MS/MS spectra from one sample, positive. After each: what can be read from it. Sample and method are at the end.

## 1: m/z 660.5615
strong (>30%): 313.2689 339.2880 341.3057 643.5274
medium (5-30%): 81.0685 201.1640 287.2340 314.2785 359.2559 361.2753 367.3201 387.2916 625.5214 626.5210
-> Ion formula C41H74NO5+; adduct and structure open. Class: Glycerolipids. It comes off at 6.8 min.
Assigned peaks: 643.5274 C41H71O5+ (NH3 lost) | 625.5214 C41H69O4+ (H2O + NH3 lost) | 387.2916 C25H39O3+ | 367.3201 C23H43O3+ | 359.2559 C23H35O3+ | 341.3057 C21H41O3+ | 339.2880 C21H39O3+ | 201.1640 C15H21+

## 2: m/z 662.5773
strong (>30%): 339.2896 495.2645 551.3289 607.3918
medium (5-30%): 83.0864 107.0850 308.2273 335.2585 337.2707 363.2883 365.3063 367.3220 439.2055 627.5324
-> diacylglycerol; DG 38:4; C41H72O5; [M+NH4]+. Sum composition; the individual chains are not resolved. It comes off at 6.9 min.
Assigned peaks: 627.5324 C41H71O4+ (H2O + NH3 lost) | 367.3220 C23H43O3+ | 365.3063 C23H41O3+ | 363.2883 C23H39O3+ | 339.2896 C21H39O3+ | 335.2585 C21H35O3+ | 107.0850 C8H11+ | 83.0864 C6H11+

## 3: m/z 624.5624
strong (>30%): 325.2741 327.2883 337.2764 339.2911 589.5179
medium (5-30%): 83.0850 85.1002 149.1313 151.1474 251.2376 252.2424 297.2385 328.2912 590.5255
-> Ion formula C38H74NO5+; adduct and structure open. Class: Glycerolipids. It comes off at 6.9 min.
Assigned peaks: 590.5255 C38H70O4+• | 589.5179 C38H69O4+ (H2O + NH3 lost) | 337.2764 C24H35N+• | 327.2883 C20H39O3+ | 325.2741 C20H37O3+ | 251.2376 C17H31O+ | 151.1474 C11H19+ | 149.1313 C11H17+ | 85.1002 C6H13+ | 83.0850 C6H11+

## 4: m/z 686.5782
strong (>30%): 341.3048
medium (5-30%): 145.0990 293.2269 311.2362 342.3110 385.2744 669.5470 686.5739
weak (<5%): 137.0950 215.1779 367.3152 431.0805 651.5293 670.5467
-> Lipid: DG 18:0_22:6 (C43H72O5, [M+NH4]+). Chain lengths come from the fragments; sn-positions and double-bond positions are open. It comes off at 6.9 min.
Assigned peaks: 686.5739 C43H76NO5+ (precursor) | 669.5470 C43H73O5+ (NH3 lost) | 385.2744 C25H37O3+ | 341.3048 C21H41O3+ | 311.2362 C22H31O+ | 293.2269 C22H29+

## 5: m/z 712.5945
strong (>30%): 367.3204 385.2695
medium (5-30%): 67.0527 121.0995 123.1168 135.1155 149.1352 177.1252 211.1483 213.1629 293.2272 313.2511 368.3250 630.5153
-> C45H78NO5+; most likely C45H74O5 as [M+NH4]+. No structure assigned. Class: Glycerolipids. It comes off at 6.9 min.
Assigned peaks: 367.3204 C23H43O3+ | 313.2511 C22H33O+ | 293.2272 C22H29+ | 213.1629 C16H21+ | 211.1483 C16H19+ | 123.1168 C9H15+

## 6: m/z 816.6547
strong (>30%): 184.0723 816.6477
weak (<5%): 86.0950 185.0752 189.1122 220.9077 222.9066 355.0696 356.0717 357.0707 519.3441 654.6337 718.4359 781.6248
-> phosphatidylcholine; PC 38:1; C46H90NO8P; [M+H]+. It comes off at 7.0 min.
Assigned peaks: 816.6477 C46H91NO8P+ (precursor) | 184.0723 C5H15NO4P+

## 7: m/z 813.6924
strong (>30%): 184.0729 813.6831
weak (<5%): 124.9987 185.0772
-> Lipid: SM 42:2;O2 (C47H93N2O6P, [M+H]+). Only the total of carbons and double bonds is known. It comes off at 7.0 min.
Assigned peaks: 813.6831 C47H94N2O6P+ (precursor) | 184.0729 C5H15NO4P+

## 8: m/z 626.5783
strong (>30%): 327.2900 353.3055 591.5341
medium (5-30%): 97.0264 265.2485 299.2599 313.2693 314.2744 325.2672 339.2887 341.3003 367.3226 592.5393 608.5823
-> Ion formula C38H76NO5+; adduct and structure open. Class: Glycerolipids. It comes off at 7.1 min.
Assigned peaks: 591.5341 C38H71O4+ (H2O + NH3 lost) | 367.3226 C23H43O3+ | 353.3055 C22H41O3+ | 339.2887 C21H39O3+ | 327.2900 C20H39O3+ | 299.2599 C21H33N+•

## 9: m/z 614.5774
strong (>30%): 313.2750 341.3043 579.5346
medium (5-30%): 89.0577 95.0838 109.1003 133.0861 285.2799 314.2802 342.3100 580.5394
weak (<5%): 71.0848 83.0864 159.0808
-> DG 16:0_18:0, C37H72O5, [M+NH4]+; diacylglycerol by its class-specific fragments. Branching and the place of the chain on the backbone are not determined. It comes off at 7.2 min.
Assigned peaks: 579.5346 C37H71O4+ (H2O + NH3 lost) | 341.3043 C21H41O3+ | 313.2750 C19H37O3+ | 285.2799 C18H37O2+ | 159.0808 C11H11O+ | 109.1003 C8H13+ | 83.0864 C6H11+ | 71.0848 C5H11+

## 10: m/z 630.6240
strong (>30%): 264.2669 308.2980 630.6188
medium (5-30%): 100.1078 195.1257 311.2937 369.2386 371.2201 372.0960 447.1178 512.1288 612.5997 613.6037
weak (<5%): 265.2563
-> [M+H-H2O]+ of Cer 18:1;O2/24:1, C42H81NO3 (rule-based lipid annotation). Double-bond positions are not determined. It comes off at 7.2 min.
Assigned peaks: 630.6188 C42H80NO2+ (precursor) | 311.2937 C20H39O2+ | 264.2669 C18H34N+ | 195.1257 C11H17NO2+•

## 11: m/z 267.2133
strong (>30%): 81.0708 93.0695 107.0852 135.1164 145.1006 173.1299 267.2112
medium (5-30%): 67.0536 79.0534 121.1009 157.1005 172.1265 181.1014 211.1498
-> Ion formula C20H27+; adduct and structure open. It comes off at 7.2 min.
Assigned peaks: 267.2112 C20H27+ (precursor) | 181.1014 C14H13+ (C6H14 lost) | 157.1005 C12H13+ | 145.1006 C11H13+ | 135.1164 C10H15+ | 121.1009 C9H13+ | 107.0852 C8H11+ | 93.0695 C7H9+ | 81.0708 C6H9+ | 79.0534 C6H7+ | 67.0536 C5H7+

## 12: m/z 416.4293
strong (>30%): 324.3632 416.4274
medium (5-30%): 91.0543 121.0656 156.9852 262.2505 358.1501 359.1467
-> Ion formula C29H54N+; adduct and structure open. It comes off at 7.3 min.
Assigned peaks: 416.4274 C29H54N+ (precursor) | 324.3632 C22H46N+ (C7H8 lost) | 91.0543 C7H7+
Structure candidates, most likely first: benzyl-icosyl-dimethylazanium, CCCCCCCCCCCCCCCCCCCC[N+](C)(C)Cc1ccccc1 as [M]+: 22% | N-benzyldocosan-1-amine, CCCCCCCCCCCCCCCCCCCCCCNCc1ccccc1 as [M+H]+: 18% | benzyl-methyl-octadecyl-propylazanium, CCCCCCCCCCCCCCCCCC[N+](C)(CCC)Cc1ccccc1 as [M]+: 9% | benzyl-icosan-3-yl-dimethylazanium, CCCCCCCCCCCCCCCCCC(CC)[N+](C)(C)Cc1ccccc1 as [M]+: 6% | benzyl-dimethyl-(2-methylnonadecyl)azanium, CCCCCCCCCCCCCCCCCC(C)C[N+](C)(C)Cc1ccccc1 as [M]+: 5% | other: 40%

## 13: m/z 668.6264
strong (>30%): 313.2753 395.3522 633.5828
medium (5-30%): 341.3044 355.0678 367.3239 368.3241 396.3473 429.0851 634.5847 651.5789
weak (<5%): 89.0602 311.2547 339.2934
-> Ion formula C41H82NO5+; adduct and structure open. Class: Glycerolipids. It comes off at 7.3 min.
Assigned peaks: 633.5828 C41H77O4+ (H2O + NH3 lost) | 396.3473 C24H46NO3+ | 395.3522 C25H47O3+ | 367.3239 C26H41N+• | 341.3044 C21H41O3+

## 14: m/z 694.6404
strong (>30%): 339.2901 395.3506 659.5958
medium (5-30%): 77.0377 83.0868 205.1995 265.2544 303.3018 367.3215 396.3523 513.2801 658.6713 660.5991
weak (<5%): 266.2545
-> DG 40:2, C43H80O5, [M+NH4]+; diacylglycerol by its class-specific fragments. It comes off at 7.3 min.
Assigned peaks: 659.5958 C43H79O4+ (H2O + NH3 lost) | 395.3506 C25H47O3+ | 367.3215 C23H43O3+ | 339.2901 C21H39O3+ | 77.0377 C6H5+

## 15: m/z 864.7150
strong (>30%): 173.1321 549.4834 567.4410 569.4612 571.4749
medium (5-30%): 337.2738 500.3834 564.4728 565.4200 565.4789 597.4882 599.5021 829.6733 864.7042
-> Ion formula C55H94NO6+; adduct and structure open. Class: Glycerolipids. It comes off at 7.4 min.
Assigned peaks: 864.7042 C55H94NO6+ (precursor) | 829.6733 C55H89O5+ (H2O + NH3 lost) | 599.5021 C39H67O4+ | 597.4882 C39H65O4+ | 567.4410 C37H59O4+ | 565.4789 C35H65O5+ | 564.4728 C35H64O5+• | 549.4834 C35H65O4+ | 500.3834 C32H52O4+• | 337.2738 C21H37O3+ | 173.1321 C13H17+

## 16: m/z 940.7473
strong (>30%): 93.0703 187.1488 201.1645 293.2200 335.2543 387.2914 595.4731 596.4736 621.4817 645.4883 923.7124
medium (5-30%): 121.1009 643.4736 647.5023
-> Ion formula C61H98NO6+; adduct and structure open. Class: Glycerolipids. It comes off at 7.4 min.
Assigned peaks: 923.7124 C61H95O6+ (NH3 lost) | 647.5023 C43H67O4+ | 645.4883 C43H65O4+ | 643.4736 C43H63O4+ | 595.4731 C39H63O4+ | 201.1645 C15H21+ | 187.1488 C14H19+ | 121.1009 C9H13+ | 93.0703 C7H9+

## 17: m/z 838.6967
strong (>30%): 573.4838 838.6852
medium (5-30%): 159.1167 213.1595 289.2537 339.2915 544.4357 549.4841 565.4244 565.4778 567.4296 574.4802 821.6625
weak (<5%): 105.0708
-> Ion formula C53H92NO6+; adduct and structure open. Class: Glycerolipids. It comes off at 7.5 min.
Assigned peaks: 838.6852 C53H92NO6+ (precursor) | 821.6625 C53H89O6+ (NH3 lost) | 574.4802 C36H64NO4+ | 573.4838 C37H65O4+ | 567.4296 C36H57NO4+• | 565.4244 C37H57O4+ | 549.4841 C35H65O4+ | 544.4357 C34H58NO4+ | 339.2915 C24H37N+• | 289.2537 C20H33O+ | 159.1167 C12H15+ | 105.0708 C8H9+

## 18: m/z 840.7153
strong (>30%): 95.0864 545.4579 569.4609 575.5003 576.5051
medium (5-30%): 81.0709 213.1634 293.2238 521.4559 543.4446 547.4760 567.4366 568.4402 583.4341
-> Ion formula C53H94NO6+; adduct and structure open. Class: Glycerolipids. It comes off at 7.6 min.
Assigned peaks: 583.4341 C37H59O5+ | 575.5003 C37H67O4+ | 567.4366 C37H59O4+ | 547.4760 C38H61NO+• | 545.4579 C35H61O4+ | 521.4559 C33H61O4+ | 213.1634 C16H21+ | 95.0864 C7H11+ | 81.0709 C6H9+

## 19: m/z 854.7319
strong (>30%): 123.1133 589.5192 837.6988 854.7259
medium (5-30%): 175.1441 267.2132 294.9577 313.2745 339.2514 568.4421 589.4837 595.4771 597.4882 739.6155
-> Ion formula C54H96NO6+; adduct and structure open. Class: Glycerolipids. It comes off at 7.6 min.
Assigned peaks: 854.7259 C54H96NO6+ (precursor) | 837.6988 C54H93O6+ (NH3 lost) | 597.4882 C39H65O4+ | 595.4771 C35H65NO6+• | 589.5192 C38H69O4+ | 589.4837 C37H65O5+ | 339.2514 C20H35O4+ | 313.2745 C19H37O3+

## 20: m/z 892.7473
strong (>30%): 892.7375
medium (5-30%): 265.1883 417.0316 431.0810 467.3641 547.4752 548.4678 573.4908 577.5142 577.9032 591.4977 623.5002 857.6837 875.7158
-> Ion formula C57H98NO6+; adduct and structure open. Class: Glycerolipids. It comes off at 7.7 min.
Assigned peaks: 892.7375 C57H98NO6+ (precursor) | 875.7158 C57H95O6+ (NH3 lost) | 623.5002 C41H67O4+ | 591.4977 C37H67O5+ | 548.4678 C34H62NO4+ | 467.3641 C35H47+

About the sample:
MS platform: 6560 Q-TOF LC/MS
Study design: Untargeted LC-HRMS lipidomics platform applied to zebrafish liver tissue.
Sample metadata: run type: pooled QC
Study: Lipidomics of zebrafish liver tissues
Accession: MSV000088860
